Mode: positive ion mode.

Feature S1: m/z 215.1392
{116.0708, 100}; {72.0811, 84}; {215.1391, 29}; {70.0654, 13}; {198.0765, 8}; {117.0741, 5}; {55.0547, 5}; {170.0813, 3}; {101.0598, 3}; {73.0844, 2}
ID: C10H18N2O3, seen as [M+H]+. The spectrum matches Valylproline, C(=O)(C(N)C(C)C)N1CCCC1C(=O)O (MSI level 2). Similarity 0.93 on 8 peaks. tR 30 s.
Peak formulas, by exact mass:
- 55.0547 = C4H7+
- 70.0654 = C4H8N+ pyrrolinium (proline/pyrrolidine immonium)
- 72.0811 = C4H10N+ valine immonium
- 116.0708 = C5H10NO2+ (piece *N1CCCC1C(=O)O)
- 170.0813 = C8H12NO3+ loss of C2H7N
- 215.1391 = C10H19N2O3+ (precursor)

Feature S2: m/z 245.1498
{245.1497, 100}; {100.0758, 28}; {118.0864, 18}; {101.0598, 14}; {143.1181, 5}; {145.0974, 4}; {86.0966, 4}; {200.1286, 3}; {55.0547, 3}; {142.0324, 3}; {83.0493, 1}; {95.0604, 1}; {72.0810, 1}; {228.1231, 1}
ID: The ion is C11H21N2O4+. tR 31 s.
Peak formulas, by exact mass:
- 55.0547 = C4H7+
- 83.0493 = C5H7O+
- 86.0966 = C5H12N+
- 95.0604 = C5H7N2+
- 100.0758 = C5H10NO+
- 101.0598 = C5H9O2+
- 118.0864 = C5H12NO2+
- 143.1181 = C7H15N2O+
- 145.0974 = C6H13N2O2+
- 200.1286 = C10H18NO3+ loss of CH3NO
- 245.1497 = C11H21N2O4+ (precursor)

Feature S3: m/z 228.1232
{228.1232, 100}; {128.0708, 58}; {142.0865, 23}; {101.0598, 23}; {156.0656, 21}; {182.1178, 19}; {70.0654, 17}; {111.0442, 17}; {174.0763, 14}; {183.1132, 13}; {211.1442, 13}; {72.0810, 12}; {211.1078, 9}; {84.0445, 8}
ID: The ion is C11H18NO4+. tR 24 s.
Peak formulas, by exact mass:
- 70.0654 = C4H8N+
- 72.0810 = C4H10N+
- 84.0445 = C4H6NO+
- 101.0598 = C5H9O2+
- 111.0442 = C6H7O2+
- 128.0708 = C6H10NO2+
- 142.0865 = C7H12NO2+ loss of C4H6O2
- 156.0656 = C7H10NO3+ loss of C4H8O
- 174.0763 = C7H12NO4+ loss of C4H6
- 182.1178 = C10H16NO2+ loss of CH2O2
- 228.1232 = C11H18NO4+ (precursor)

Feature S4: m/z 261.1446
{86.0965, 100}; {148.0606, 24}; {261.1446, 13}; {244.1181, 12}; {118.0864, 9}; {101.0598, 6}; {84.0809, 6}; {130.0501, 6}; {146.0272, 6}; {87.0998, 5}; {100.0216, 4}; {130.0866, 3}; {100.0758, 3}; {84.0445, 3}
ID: Formula C11H20N2O5, ion [M+H]+. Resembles Leu-Glu (CC(C)CC(N)C(=O)NC(CCC(=O)O)C(=O)O) but not peak for peak; possibly an isomer. (Organic acids and derivatives > Carboxylic acids and derivatives). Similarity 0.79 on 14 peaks. tR 24 s.
Peak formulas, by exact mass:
- 84.0445 = C4H6NO+
- 84.0809 = C5H10N+
- 86.0965 = C5H12N+
- 100.0758 = C5H10NO+
- 118.0864 = C5H12NO2+
- 130.0501 = C5H8NO3+
- 130.0866 = C6H12NO2+
- 148.0606 = C5H10NO4+
- 261.1446 = C11H21N2O5+ (precursor)

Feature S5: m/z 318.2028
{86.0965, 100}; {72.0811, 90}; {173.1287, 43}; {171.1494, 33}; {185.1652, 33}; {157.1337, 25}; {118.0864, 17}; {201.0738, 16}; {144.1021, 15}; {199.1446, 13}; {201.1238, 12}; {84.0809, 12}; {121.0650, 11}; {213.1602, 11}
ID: Likely formula C14H27N3O5 ([M+H]+, ion C14H28N3O5+). Likely class: Polypeptides. tR 29 s.
Peak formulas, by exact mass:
- 72.0811 = C4H10N+
- 84.0809 = C5H10N+
- 86.0965 = C5H12N+
- 118.0864 = C5H12NO2+
- 121.0650 = C8H9O+
- 144.1021 = C7H14NO2+
- 157.1337 = C8H17N2O+
- 171.1494 = C9H19N2O+
- 173.1287 = C8H17N2O2+
- 185.1652 = C10H21N2O+
- 199.1446 = C10H19N2O2+
- 201.0738 = C7H11N3O4+•
- 201.1238 = C9H17N2O3+
- 213.1602 = C11H21N2O2+

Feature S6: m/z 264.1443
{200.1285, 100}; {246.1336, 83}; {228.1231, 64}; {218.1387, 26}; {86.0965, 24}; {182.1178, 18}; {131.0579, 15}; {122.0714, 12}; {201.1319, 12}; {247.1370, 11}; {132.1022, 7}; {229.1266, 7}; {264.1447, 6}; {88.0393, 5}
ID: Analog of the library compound (CC(C)CC(NC(C=O)C(O)C(O)C(O)CO)C(=O)O); mass difference -30.0106, -CH2O. Likely C11H21NO6, observed as [M+H]+. The link is tentative. tR 23 s.
Peak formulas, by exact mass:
- 86.0965 = C5H12N+
- 88.0393 = C3H6NO2+
- 132.1022 = C6H14NO2+
- 182.1178 = C10H16NO2+ loss of CH6O4
- 200.1285 = C10H18NO3+ loss of CH2O2 + H2O
- 218.1387 = C10H20NO4+ loss of CH2O2
- 228.1231 = C11H18NO4+ loss of 2 H2O
- 246.1336 = C11H20NO5+ loss of H2O
- 264.1447 = C11H22NO6+ (precursor)

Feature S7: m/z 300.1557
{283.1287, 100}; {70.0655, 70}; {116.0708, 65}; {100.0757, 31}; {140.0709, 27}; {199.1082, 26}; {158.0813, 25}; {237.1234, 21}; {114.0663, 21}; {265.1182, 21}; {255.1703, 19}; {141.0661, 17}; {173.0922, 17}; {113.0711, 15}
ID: Likely formula C13H21N3O5 ([M+H]+, ion C13H22N3O5+). tR 24 s.
Peak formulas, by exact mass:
- 70.0655 = C4H8N+
- 100.0757 = C5H10NO+
- 113.0711 = C5H9N2O+
- 114.0663 = C4H8N3O+
- 116.0708 = C5H10NO2+
- 140.0709 = C7H10NO2+
- 141.0661 = C6H9N2O2+
- 158.0813 = C7H12NO3+
- 173.0922 = C7H13N2O3+
- 199.1082 = C9H15N2O3+
- 237.1234 = C12H17N2O3+ loss of CH5NO2
- 265.1182 = C13H17N2O4+ loss of H2O + NH3
- 283.1287 = C13H19N2O5+ loss of NH3

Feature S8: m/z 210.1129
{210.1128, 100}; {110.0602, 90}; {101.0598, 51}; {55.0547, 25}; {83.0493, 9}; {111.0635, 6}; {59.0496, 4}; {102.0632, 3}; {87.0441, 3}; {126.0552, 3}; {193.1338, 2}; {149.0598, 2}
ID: The ion is C11H16NO3+. tR 31 s.
Peak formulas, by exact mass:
- 55.0547 = C4H7+
- 59.0496 = C3H7O+
- 83.0493 = C5H7O+
- 101.0598 = C5H9O2+
- 110.0602 = C6H8NO+
- 210.1128 = C11H16NO3+ (precursor)

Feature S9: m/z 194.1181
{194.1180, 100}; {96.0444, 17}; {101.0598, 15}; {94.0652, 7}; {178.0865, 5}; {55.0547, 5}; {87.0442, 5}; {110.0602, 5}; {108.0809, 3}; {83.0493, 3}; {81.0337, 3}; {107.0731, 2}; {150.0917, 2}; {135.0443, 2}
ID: The ion is C11H16NO2+. tR 28 s.
Peak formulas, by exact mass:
- 55.0547 = C4H7+
- 81.0337 = C5H5O+
- 83.0493 = C5H7O+
- 87.0442 = C4H7O2+
- 94.0652 = C6H8N+
- 96.0444 = C5H6NO+ loss of C6H10O
- 101.0598 = C5H9O2+ loss of C6H7N
- 107.0731 = C7H9N+•
- 108.0809 = C7H10N+ loss of C4H6O2
- 110.0602 = C6H8NO+ loss of C5H8O
- 135.0443 = C8H7O2+ loss of C3H9N
- 150.0917 = C9H12NO+ loss of C2H4O
- 178.0865 = C10H12NO2+ loss of CH4
- 194.1180 = C11H16NO2+ (precursor)
Structure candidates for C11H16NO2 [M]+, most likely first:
- 5-(4-methylpyridin-1-ium-1-yl)pentanoic acid, Cc1cc[n+](CCCCC(=O)O)cc1: 0.07
- 5-(2-methylpyridin-1-ium-1-yl)pentanoic acid, Cc1cccc[n+]1CCCCC(=O)O: 0.07
- not listed: 0.86

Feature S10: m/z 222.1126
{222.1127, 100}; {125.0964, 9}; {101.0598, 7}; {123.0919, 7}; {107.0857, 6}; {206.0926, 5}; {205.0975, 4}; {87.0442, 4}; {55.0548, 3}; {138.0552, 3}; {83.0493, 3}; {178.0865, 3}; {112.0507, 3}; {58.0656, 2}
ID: The ion is C12H16NO3+. tR 30 s.
Peak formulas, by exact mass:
- 55.0548 = C4H7+
- 58.0656 = C3H8N+
- 83.0493 = C5H7O+
- 87.0442 = C4H7O2+
- 101.0598 = C5H9O2+
- 107.0857 = C8H11+
- 125.0964 = C8H13O+ loss of C4H3NO2
- 138.0552 = C7H8NO2+ loss of C5H8O
- 178.0865 = C10H12NO2+ loss of C2H4O
- 222.1127 = C12H16NO3+ (precursor)

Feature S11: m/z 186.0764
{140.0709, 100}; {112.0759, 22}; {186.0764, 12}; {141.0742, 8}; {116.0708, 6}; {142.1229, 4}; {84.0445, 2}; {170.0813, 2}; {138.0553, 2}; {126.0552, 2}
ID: The ion is C8H12NO4+. tR 25 s.
Peak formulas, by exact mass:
- 112.0759 = C6H10NO+ loss of C2H2O3
- 116.0708 = C5H10NO2+ loss of C3H2O2
- 140.0709 = C7H10NO2+ loss of CH2O2
- 186.0764 = C8H12NO4+ (precursor)
Structure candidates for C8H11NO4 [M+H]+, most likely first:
- 1-(2-oxopropanoyl)pyrrolidine-2-carboxylic acid, CC(=O)C(=O)N1CCCC1C(=O)O: 0.23
- not listed: 0.77

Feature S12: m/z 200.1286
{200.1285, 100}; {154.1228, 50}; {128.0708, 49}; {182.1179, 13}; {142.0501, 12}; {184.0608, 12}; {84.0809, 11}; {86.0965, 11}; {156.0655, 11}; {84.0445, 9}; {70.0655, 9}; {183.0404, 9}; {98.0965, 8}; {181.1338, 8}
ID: The ion is C10H18NO3+. tR 23 s.
Peak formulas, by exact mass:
- 70.0655 = C4H8N+
- 84.0445 = C4H6NO+
- 84.0809 = C5H10N+
- 86.0965 = C5H12N+
- 98.0965 = C6H12N+
- 128.0708 = C6H10NO2+ loss of C4H8O
- 142.0501 = C6H8NO3+ loss of C4H10
- 154.1228 = C9H16NO+ loss of CH2O2
- 156.0655 = C7H10NO3+ loss of C3H8
- 182.1179 = C10H16NO2+ loss of H2O
- 200.1285 = C10H18NO3+ (precursor)

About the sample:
Source: Homo sapiens
Acquired on: Q Exactive
Study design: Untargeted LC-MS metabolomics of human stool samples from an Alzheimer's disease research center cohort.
Sample metadata: material: stool
Dataset: U19 Stanford ADRC Samples
